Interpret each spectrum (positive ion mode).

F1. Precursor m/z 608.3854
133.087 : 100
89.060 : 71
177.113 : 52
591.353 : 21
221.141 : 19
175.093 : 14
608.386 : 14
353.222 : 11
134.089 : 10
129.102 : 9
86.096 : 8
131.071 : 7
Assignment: Composition C26H58NO14+; not identified further. Class: Organooxygen compounds. Confidence 0.99. RT 3.4 min.
Peak assignments: 89.060 C4H9O2+; 131.071 C6H11O3+; 133.087 C6H13O3+; 177.113 C8H17O4+; 221.141 C13H19NO2+•; 608.386 precursor

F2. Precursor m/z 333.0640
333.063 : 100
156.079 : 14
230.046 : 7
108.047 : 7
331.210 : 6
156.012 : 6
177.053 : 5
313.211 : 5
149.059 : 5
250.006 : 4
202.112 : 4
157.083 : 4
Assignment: C12H14N4NaO4S+; most likely C12H14N4O4S as [M+Na]+. No structure assigned. Class: Benzene and substituted derivatives. Confidence 0.93. RT 3.9 min.
Structure candidates for C12H14N4O4S [M+Na]+, most likely first: Sulfadimethoxine, COc1cc(NS(=O)(=O)c2ccc(N)cc2)nc(OC)n1 (30%); Sulfadoxine, COc1ncnc(NS(=O)(=O)c2ccc(N)cc2)c1OC (11%); sulphamoprine, COc1cc(OC)nc(NS(=O)(=O)c2ccc(N)cc2)n1 (6%); not listed (53%)
Peak assignments: 149.059 C7H10NaO2+; 156.012 C6H6NO2S+; 156.079 C9H11NNa+; 177.053 C8H10NaO3+; 333.063 precursor

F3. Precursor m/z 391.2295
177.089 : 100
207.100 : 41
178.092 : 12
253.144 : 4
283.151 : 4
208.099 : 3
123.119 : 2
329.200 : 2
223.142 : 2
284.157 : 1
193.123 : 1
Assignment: Level 2: Hexa(methoxymethyl)melamine | C15H30N6O6 | [M+H]+ | COCN(COC)c1nc(N(COC)COC)nc(N(COC)COC)n1. Class: Organic nitrogen compounds / Organonitrogen compounds. RT 4.4 min.
Peak assignments: 177.089 C7H9N6+

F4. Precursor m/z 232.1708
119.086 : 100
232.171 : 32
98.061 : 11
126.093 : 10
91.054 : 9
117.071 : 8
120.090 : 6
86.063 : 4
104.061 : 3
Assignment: C15H22NO+; most likely C15H21NO as [M+H]+. No structure assigned. Class: Benzene and substituted derivatives. Confidence 0.94. RT 5.4 min.
Peak assignments: 91.054 C7H7+; 98.061 C5H8NO+; 117.071 C9H9+; 119.086 C9H11+; 232.171 precursor

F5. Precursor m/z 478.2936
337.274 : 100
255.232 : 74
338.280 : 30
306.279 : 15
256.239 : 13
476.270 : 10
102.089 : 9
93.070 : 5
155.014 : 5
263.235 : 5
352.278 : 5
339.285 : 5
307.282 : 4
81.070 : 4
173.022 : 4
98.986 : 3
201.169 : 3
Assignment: Lipid: LPE 18:2 (C23H44NO7P, [M+H]+). Double-bond position and branching are not determined. RT 6.2 min.
Peak assignments: 81.070 C6H9+; 93.070 C7H9+; 337.274 C21H37O3+

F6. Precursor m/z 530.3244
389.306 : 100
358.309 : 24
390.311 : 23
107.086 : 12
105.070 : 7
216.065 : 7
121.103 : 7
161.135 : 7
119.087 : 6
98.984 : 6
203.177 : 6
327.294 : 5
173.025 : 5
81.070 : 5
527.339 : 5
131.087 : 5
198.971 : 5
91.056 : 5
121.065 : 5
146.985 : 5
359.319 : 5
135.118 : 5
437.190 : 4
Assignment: Composition C27H49NO7P+; not identified further. Class: Glycerophospholipids. Confidence 1.00. RT 6.6 min.
Peak assignments: 81.070 C6H9+; 91.056 C7H7+; 98.984 H4O4P+; 105.070 C8H9+; 107.086 C8H11+; 119.087 C9H11+; 121.065 C8H9O+; 131.087 C10H11+; 135.118 C10H15+; 146.985 C4H4O4P+; 216.065 C5H15NO6P+; 359.319 C21H43O4+; 389.306 C25H41O3+

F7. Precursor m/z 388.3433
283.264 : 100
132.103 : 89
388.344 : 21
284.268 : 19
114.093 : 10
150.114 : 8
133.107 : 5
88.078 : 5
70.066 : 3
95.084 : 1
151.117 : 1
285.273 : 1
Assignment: Composition C22H46NO4+; not identified further. Class: Fatty Acyls. Confidence 1.00. RT 6.7 min.
Peak assignments: 114.093 C6H12NO+; 132.103 C6H14NO2+; 150.114 C6H16NO3+; 283.264 C18H35O2+; 388.344 precursor

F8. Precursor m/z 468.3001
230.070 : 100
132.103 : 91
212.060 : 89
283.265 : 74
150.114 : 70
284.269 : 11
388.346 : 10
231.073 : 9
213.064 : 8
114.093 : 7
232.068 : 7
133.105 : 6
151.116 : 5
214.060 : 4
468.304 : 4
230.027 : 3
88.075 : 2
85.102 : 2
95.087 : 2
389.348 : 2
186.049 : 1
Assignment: C22H46NO7S+; most likely C22H45NO7S as [M+H]+. No structure assigned. Confidence 0.94. RT 6.9 min.
Structure candidates for C22H45NO7S [M+H]+, most likely first: CCCCCCCCCCCCCCCC(=O)OCCN(CCO)CCOS(=O)(=O)O (in silico) (22%); not listed (78%)
Peak assignments: 132.103 C6H14NO2+; 150.114 C6H16NO3+; 212.060 C6H14NO5S+; 230.070 C6H16NO6S+; 283.265 C18H35O2+; 388.346 C22H46NO4+; 468.304 precursor

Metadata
Organism: Mus musculus
MS platform: impact
Preparation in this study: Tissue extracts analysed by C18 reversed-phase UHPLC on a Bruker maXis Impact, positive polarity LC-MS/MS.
This injection: material: cervix; method: C18 RP-UHPLC positive maXis Impact; treatment: Trichomonas colonization
Tags: SEED Grants, Mouse, Metabolomics, Vaginal Microbiome
